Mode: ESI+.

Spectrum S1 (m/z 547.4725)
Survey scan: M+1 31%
1) (57.071; 45) <C4H9+>
2) (67.055; 51) <C5H7+>
3) (69.071; 53) <C5H9+>
4) (71.086; 38) <C5H11+>
5) (81.071; 90) <C6H9+>
6) (83.086; 48) <C6H11+>
7) (95.086; 90) <C7H11+>
8) (109.102; 47) <C8H13+>
9) (121.101; 44) <C9H13+>
10) (547.473; 100) <C35H63O4+ precursor>
Which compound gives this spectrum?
The ion is C35H63O4+. Likely class: Glycerolipids. Confidence 0.99. Retention 14.2 min.

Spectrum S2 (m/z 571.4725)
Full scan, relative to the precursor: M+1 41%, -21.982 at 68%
1) (67.055; 62) <C5H7+>
2) (69.071; 53) <C5H9+>
3) (79.055; 43) <C6H7+>
4) (81.071; 87) <C6H9+>
5) (93.071; 57) <C7H9+>
6) (95.086; 80) <C7H11+>
7) (107.086; 43) <C8H11+>
8) (121.102; 73) <C9H13+>
9) (135.117; 52) <C10H15+>
10) (571.473; 100) <C37H63O4+ precursor>
What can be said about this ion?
The ion is C37H63O4+. Likely class: Glycerolipids. Confidence 0.93. Retention 14.2 min.

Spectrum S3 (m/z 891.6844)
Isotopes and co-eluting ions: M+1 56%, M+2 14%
1) (67.055; 48) <C5H7+>
2) (69.071; 50) <C5H9+>
3) (71.086; 80) <C5H11+>
4) (81.070; 82) <C6H9+>
5) (83.086; 67) <C6H11+>
6) (85.102; 51) <C6H13+>
7) (95.086; 100) <C7H11+>
8) (97.102; 62) <C7H13+>
9) (109.102; 59) <C8H13+>
10) (123.118; 47) <C9H15+>
Which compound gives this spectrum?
Tentative composition C55H96KO6+. Retention 14.2 min.

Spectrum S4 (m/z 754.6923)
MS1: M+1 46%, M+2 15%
1) (57.071; 53) <C4H9+>
2) (71.086; 45) <C5H11+>
3) (81.071; 53) <C6H9+>
4) (95.086; 70) <C7H11+>
5) (109.102; 53) <C8H13+>
6) (481.426; 64) <C30H57O4+>
7) (495.442; 64) <C31H59O4+>
8) (509.457; 100) <C32H61O4+>
9) (523.473; 53) <C33H63O4+>
10) (537.488; 32)
Annotation?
Level 3: TG 43:0 | C46H88O6 | [M+NH4]+. Sum composition; the individual chains are not resolved. Retention 14.2 min.

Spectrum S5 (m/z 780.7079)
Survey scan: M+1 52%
1) (57.071; 59) <C4H9+>
2) (71.086; 59) <C5H11+>
3) (81.070; 55) <C6H9+>
4) (83.086; 46) <C6H11+>
5) (95.086; 100) <C7H11+>
6) (109.102; 72) <C8H13+>
7) (507.443; 48) <C32H59O4+>
8) (509.457; 96) <C32H61O4+>
9) (521.458; 65) <C33H61O4+>
10) (535.473; 68) <C34H63O4+>
Which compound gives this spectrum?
The ion is C48H94NO6+. Likely class: Glycerolipids. Confidence 1.00. Retention 14.2 min.

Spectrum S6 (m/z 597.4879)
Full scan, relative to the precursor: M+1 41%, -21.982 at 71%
1) (67.055; 90) <C5H7+>
2) (79.055; 45) <C6H7+>
3) (81.071; 100) <C6H9+>
4) (93.070; 67) <C7H9+>
5) (95.086; 94) <C7H11+>
6) (107.086; 38) <C8H11+>
7) (109.102; 42) <C8H13+>
8) (121.102; 48) <C9H13+>
9) (135.117; 38) <C10H15+>
10) (597.488; 79) <C39H65O4+ precursor>
What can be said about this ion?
The ion is C39H65O4+. Likely class: Glycerolipids. Confidence 1.00. Retention 14.3 min.

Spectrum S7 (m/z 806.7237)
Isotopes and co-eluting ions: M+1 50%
1) (81.071; 49) <C6H9+>
2) (83.086; 33) <C6H11+>
3) (95.086; 55) <C7H11+>
4) (109.102; 37) <C8H13+>
5) (121.102; 34) <C9H13+>
6) (135.117; 30) <C10H15+>
7) (184.074; 76)
8) (507.443; 37) <C32H59O4+>
9) (535.472; 100) <C34H63O4+>
10) (547.473; 38) <C35H63O4+>
What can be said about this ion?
triacylglycerol; TG 47:2; C50H92O6; [M+NH4]+. Sum composition; the individual chains are not resolved. Retention 14.3 min.

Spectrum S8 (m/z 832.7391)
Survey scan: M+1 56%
1) (69.070; 35) <C5H9+>
2) (71.086; 36) <C5H11+>
3) (81.071; 58) <C6H9+>
4) (83.086; 30) <C6H11+>
5) (95.086; 65) <C7H11+>
6) (109.102; 39) <C8H13+>
7) (261.222; 34) <C18H29O+>
8) (537.489; 100) <C34H65O4+>
9) (559.472; 91)
10) (573.487; 88)
What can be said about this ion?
Level 3: TG 49:3 | C52H94O6 | [M+NH4]+. Sum composition; the individual chains are not resolved. Retention 14.3 min.

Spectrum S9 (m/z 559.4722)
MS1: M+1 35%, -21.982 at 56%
1) (57.071; 47) <C4H9+>
2) (67.055; 40) <C5H7+>
3) (69.071; 40) <C5H9+>
4) (71.086; 37) <C5H11+>
5) (81.071; 71) <C6H9+>
6) (93.070; 38) <C7H9+>
7) (95.086; 87) <C7H11+>
8) (109.102; 43) <C8H13+>
9) (121.102; 35) <C9H13+>
10) (559.472; 100) <C36H63O4+ precursor>
Which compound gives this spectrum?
Tentative composition C36H63O4+. Confidence 0.82. Retention 14.3 min.

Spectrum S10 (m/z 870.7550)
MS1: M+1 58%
1) (67.055; 61) <C5H7+>
2) (81.071; 92) <C6H9+>
3) (83.086; 48) <C6H11+>
4) (95.086; 100) <C7H11+>
5) (109.102; 57) <C8H13+>
6) (121.102; 52) <C9H13+>
7) (573.490; 70) <C37H65O4+>
8) (575.506; 88) <C37H67O4+>
9) (577.519; 50)
10) (597.490; 65) <C39H65O4+>
Best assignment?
triacylglycerol; TG 52:5; C55H96O6; [M+NH4]+. Retention 14.3 min.

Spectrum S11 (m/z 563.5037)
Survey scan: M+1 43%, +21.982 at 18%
1) (57.071; 48) <C4H9+>
2) (67.055; 28) <C5H7+>
3) (69.071; 56) <C5H9+>
4) (71.086; 39) <C5H11+>
5) (81.071; 61) <C6H9+>
6) (83.086; 51) <C6H11+>
7) (95.086; 81) <C7H11+>
8) (97.102; 39) <C7H13+>
9) (109.102; 43) <C8H13+>
10) (563.503; 100) <C36H67O4+ precursor>
Identity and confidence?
The ion is C36H67O4+. Likely class: Glycerolipids. Confidence 0.99. Retention 14.3 min.

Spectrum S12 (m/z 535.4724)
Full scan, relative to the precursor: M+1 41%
1) (57.071; 61) <C4H9+>
2) (69.071; 56) <C5H9+>
3) (71.086; 55) <C5H11+>
4) (81.071; 66) <C6H9+>
5) (83.086; 59) <C6H11+>
6) (95.086; 86) <C7H11+>
7) (97.102; 39) <C7H13+>
8) (109.102; 50) <C8H13+>
9) (121.102; 41) <C9H13+>
10) (535.473; 100) <C34H63O4+ precursor>
Best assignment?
The ion is C34H63O4+. Likely class: Glycerolipids. Confidence 1.00. Possibly an in-source product of S7. Retention 14.3 min.

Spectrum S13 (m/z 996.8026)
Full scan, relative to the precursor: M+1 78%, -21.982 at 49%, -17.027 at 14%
1) (71.086; 41) <C5H11+>
2) (79.055; 41) <C6H7+>
3) (81.071; 52) <C6H9+>
4) (91.055; 53) <C7H7+>
5) (93.071; 43) <C7H9+>
6) (95.086; 62) <C7H11+>
7) (109.102; 37) <C8H13+>
8) (131.086; 40) <C10H11+>
9) (215.189; 52)
10) (651.536; 100) <C43H71O4+>
Annotation?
The ion is C65H106NO6+. Likely class: Glycerolipids. Confidence 1.00. Retention 14.4 min.

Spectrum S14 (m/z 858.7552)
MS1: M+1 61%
1) (69.071; 48) <C5H9+>
2) (81.071; 71) <C6H9+>
3) (83.086; 44) <C6H11+>
4) (95.086; 80) <C7H11+>
5) (109.102; 45) <C8H13+>
6) (559.475; 45) <C36H63O4+>
7) (563.505; 100) <C36H67O4+>
8) (573.491; 52) <C37H65O4+>
9) (585.487; 42)
10) (599.505; 53) <C39H67O4+>
What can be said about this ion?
Level 3: TG 51:4 | C54H96O6 | [M+NH4]+. Retention 14.4 min.

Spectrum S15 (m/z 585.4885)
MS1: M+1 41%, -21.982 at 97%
1) (67.055; 62) <C5H7+>
2) (69.071; 52) <C5H9+>
3) (81.071; 77) <C6H9+>
4) (83.086; 45) <C6H11+>
5) (93.070; 62) <C7H9+>
6) (95.086; 91) <C7H11+>
7) (109.102; 44) <C8H13+>
8) (121.102; 73) <C9H13+>
9) (135.117; 47) <C10H15+>
10) (585.487; 100) <C38H65O4+ precursor>
What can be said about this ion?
The ion is C38H65O4+. Likely class: Glycerolipids. Confidence 0.98. Retention 14.4 min.

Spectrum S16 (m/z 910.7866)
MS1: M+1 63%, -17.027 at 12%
1) (67.055; 67) <C5H7+>
2) (69.071; 51) <C5H9+>
3) (81.071; 98) <C6H9+>
4) (83.086; 52) <C6H11+>
5) (93.070; 49) <C7H9+>
6) (95.086; 100) <C7H11+>
7) (97.102; 44) <C7H13+>
8) (109.102; 83) <C8H13+>
9) (121.101; 64) <C9H13+>
10) (615.537; 70) <C40H71O4+>
What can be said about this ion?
triacylglycerol; TG 55:6; C58H100O6; [M+NH4]+. Retention 14.4 min.

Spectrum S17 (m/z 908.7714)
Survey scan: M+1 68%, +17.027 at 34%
1) (67.055; 35) <C5H7+>
2) (69.071; 33) <C5H9+>
3) (71.086; 46) <C5H11+>
4) (81.071; 77) <C6H9+>
5) (83.086; 48) <C6H11+>
6) (85.102; 32) <C6H13+>
7) (95.086; 81) <C7H11+>
8) (97.102; 39) <C7H13+>
9) (109.102; 51) <C8H13+>
10) (563.504; 100) <C36H67O4+>
Which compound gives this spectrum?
Ion C58H102NO6+, likely [M+NH4]+ of C58H98O6; structure open. Likely class: Glycerolipids. Confidence 0.96. Retention 14.4 min.

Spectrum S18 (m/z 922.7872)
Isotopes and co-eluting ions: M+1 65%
1) (67.055; 64) <C5H7+>
2) (69.071; 49) <C5H9+>
3) (81.071; 92) <C6H9+>
4) (93.071; 52) <C7H9+>
5) (95.086; 95) <C7H11+>
6) (109.102; 57) <C8H13+>
7) (131.086; 54) <C10H11+>
8) (215.094; 100)
9) (339.290; 51) <C21H39O3+>
10) (603.538; 83) <C39H71O4+>
What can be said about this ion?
triacylglycerol; TG 56:7; C59H100O6; [M+NH4]+. Sum composition; the individual chains are not resolved. Retention 14.5 min.

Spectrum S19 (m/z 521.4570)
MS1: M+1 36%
1) (57.071; 64) <C4H9+>
2) (67.055; 38) <C5H7+>
3) (69.071; 53) <C5H9+>
4) (71.086; 49) <C5H11+>
5) (81.071; 71) <C6H9+>
6) (83.086; 52) <C6H11+>
7) (95.086; 81) <C7H11+>
8) (97.102; 37) <C7H13+>
9) (109.102; 55) <C8H13+>
10) (521.458; 100) <C33H61O4+ precursor>
Best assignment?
The ion is C33H61O4+. Confidence 0.99. Retention 14.5 min.

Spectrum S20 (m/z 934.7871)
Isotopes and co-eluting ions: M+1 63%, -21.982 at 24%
1) (67.055; 42) <C5H7+>
2) (69.071; 31) <C5H9+>
3) (81.071; 62) <C6H9+>
4) (83.086; 31) <C6H11+>
5) (95.086; 80) <C7H11+>
6) (97.102; 34) <C7H13+>
7) (109.102; 53) <C8H13+>
8) (121.102; 33) <C9H13+>
9) (123.117; 30) <C9H15+>
10) (589.522; 100) <C38H69O4+>
Which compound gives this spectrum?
[M+NH4]+ of TG 57:8, C60H100O6 (rule-based lipid annotation). Retention 14.5 min.

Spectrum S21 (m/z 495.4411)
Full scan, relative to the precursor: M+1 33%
1) (57.071; 100) <C4H9+>
2) (71.086; 74) <C5H11+>
3) (81.071; 40) <C6H9+>
4) (83.086; 27) <C6H11+>
5) (85.102; 50) <C6H13+>
6) (95.086; 75) <C7H11+>
7) (97.011; 38)
8) (109.102; 52) <C8H13+>
9) (439.204; 24)
10) (495.442; 94) <C31H59O4+ precursor>
Which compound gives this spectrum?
The ion is C31H59O4+. Likely class: Glycerolipids. Confidence 1.00. Retention 14.5 min.

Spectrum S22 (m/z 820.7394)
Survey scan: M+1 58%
1) (57.071; 31) <C4H9+>
2) (81.071; 43) <C6H9+>
3) (83.086; 29) <C6H11+>
4) (95.086; 64) <C7H11+>
5) (109.102; 37) <C8H13+>
6) (521.459; 55) <C33H61O4+>
7) (523.474; 55) <C33H63O4+>
8) (547.473; 76) <C35H63O4+>
9) (549.489; 100) <C35H65O4+>
10) (575.506; 64) <C37H67O4+>
What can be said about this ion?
triacylglycerol; TG 48:2; C51H94O6; [M+NH4]+. Retention 14.5 min.

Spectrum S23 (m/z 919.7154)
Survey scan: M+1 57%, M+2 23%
1) (69.071; 100) <C5H9+>
2) (81.070; 93) <C6H9+>
3) (83.086; 93) <C6H11+>
4) (95.086; 92) <C7H11+>
5) (109.102; 79) <C8H13+>
6) (120.090; 56)
7) (309.381; 59)
8) (774.320; 60)
Identity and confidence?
Tentative composition C57H100KO6+. Retention 14.5 min.

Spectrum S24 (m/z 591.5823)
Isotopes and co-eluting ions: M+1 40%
1) (81.071; 3)
2) (95.086; 4)
3) (282.280; 97) <C18H36NO+>
4) (310.311; 100) <C20H40NO+>
5) (591.585; 74) <C38H75N2O2+ precursor>
Best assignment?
Tentative composition C38H75N2O2+. Confidence 0.68. Retention 14.6 min.

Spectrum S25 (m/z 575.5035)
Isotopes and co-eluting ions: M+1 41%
1) (57.071; 53) <C4H9+>
2) (67.055; 52) <C5H7+>
3) (69.071; 38) <C5H9+>
4) (71.086; 44) <C5H11+>
5) (81.070; 85) <C6H9+>
6) (83.086; 39) <C6H11+>
7) (95.086; 90) <C7H11+>
8) (109.102; 54) <C8H13+>
9) (215.164; 38) <C12H23O3+>
10) (575.503; 100) <C37H67O4+ precursor>
What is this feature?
The ion is C37H67O4+. Confidence 1.00. Retention 14.6 min.

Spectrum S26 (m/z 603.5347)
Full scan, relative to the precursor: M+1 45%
1) (67.055; 53) <C5H7+>
2) (69.071; 74) <C5H9+>
3) (81.070; 73) <C6H9+>
4) (83.086; 75) <C6H11+>
5) (95.086; 90) <C7H11+>
6) (97.102; 51) <C7H13+>
7) (109.102; 51) <C8H13+>
8) (121.102; 49) <C9H13+>
9) (135.117; 41) <C10H15+>
10) (603.535; 100) <C39H71O4+ precursor>
Identity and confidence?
The ion is C39H71O4+. Confidence 1.00. Retention 14.6 min.

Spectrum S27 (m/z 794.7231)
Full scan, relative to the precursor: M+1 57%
1) (57.071; 52) <C4H9+>
2) (71.086; 29) <C5H11+>
3) (81.071; 34) <C6H9+>
4) (85.102; 28) <C6H13+>
5) (95.086; 44) <C7H11+>
6) (109.102; 31) <C8H13+>
7) (121.101; 25) <C9H13+>
8) (521.457; 65) <C33H61O4+>
9) (523.473; 100) <C33H63O4+>
10) (549.487; 55)
Best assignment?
Level 3: TG 46:1 | C49H92O6 | [M+NH4]+. Sum composition; the individual chains are not resolved. Retention 14.6 min.

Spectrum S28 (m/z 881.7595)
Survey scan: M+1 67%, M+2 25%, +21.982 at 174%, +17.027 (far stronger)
1) (67.055; 44) <C5H7+>
2) (69.071; 37) <C5H9+>
3) (81.071; 59) <C6H9+>
4) (83.086; 34) <C6H11+>
5) (95.086; 62) <C7H11+>
6) (121.101; 41) <C9H13+>
7) (135.117; 36) <C10H15+>
8) (261.222; 100) <C18H29O+>
9) (599.504; 98) <C39H67O4+>
10) (881.755; 57) <C57H101O6+ precursor>
Which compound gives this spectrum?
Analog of TG 54:3; mass difference -4.0313, -H4. Likely C57H100O6, observed as [M+H]+. Treat the relationship as a lead only. Retention 14.6 min.

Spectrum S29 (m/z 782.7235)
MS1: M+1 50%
1) (57.071; 50) <C4H9+>
2) (71.086; 51) <C5H11+>
3) (81.071; 39) <C6H9+>
4) (83.086; 28) <C6H11+>
5) (85.102; 33) <C6H13+>
6) (95.086; 62) <C7H11+>
7) (109.102; 48) <C8H13+>
8) (509.457; 100) <C32H61O4+>
9) (523.472; 89) <C33H63O4+>
10) (537.490; 71) <C34H65O4+>
Best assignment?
triacylglycerol; TG 45:0; C48H92O6; [M+NH4]+. Retention 14.6 min.

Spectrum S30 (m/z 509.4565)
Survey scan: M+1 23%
1) (57.071; 71) <C4H9+>
2) (69.071; 31) <C5H9+>
3) (71.086; 60) <C5H11+>
4) (81.071; 52) <C6H9+>
5) (83.086; 34) <C6H11+>
6) (85.102; 38) <C6H13+>
7) (95.086; 79) <C7H11+>
8) (109.102; 55) <C8H13+>
9) (422.804; 31)
10) (509.457; 100) <C32H61O4+ precursor>
Annotation?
Tentative composition C32H61O4+. Retention 14.6 min.

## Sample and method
Sample origin: Danio rerio
Instrument: Thermo Q Exactive HF-X Orbitrap
Study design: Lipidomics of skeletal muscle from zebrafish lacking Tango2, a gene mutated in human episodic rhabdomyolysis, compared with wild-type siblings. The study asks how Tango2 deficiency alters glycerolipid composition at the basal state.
Genotype: tango2 mutant
Method: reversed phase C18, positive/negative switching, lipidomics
Material: muscle
Time: 4 weeks
This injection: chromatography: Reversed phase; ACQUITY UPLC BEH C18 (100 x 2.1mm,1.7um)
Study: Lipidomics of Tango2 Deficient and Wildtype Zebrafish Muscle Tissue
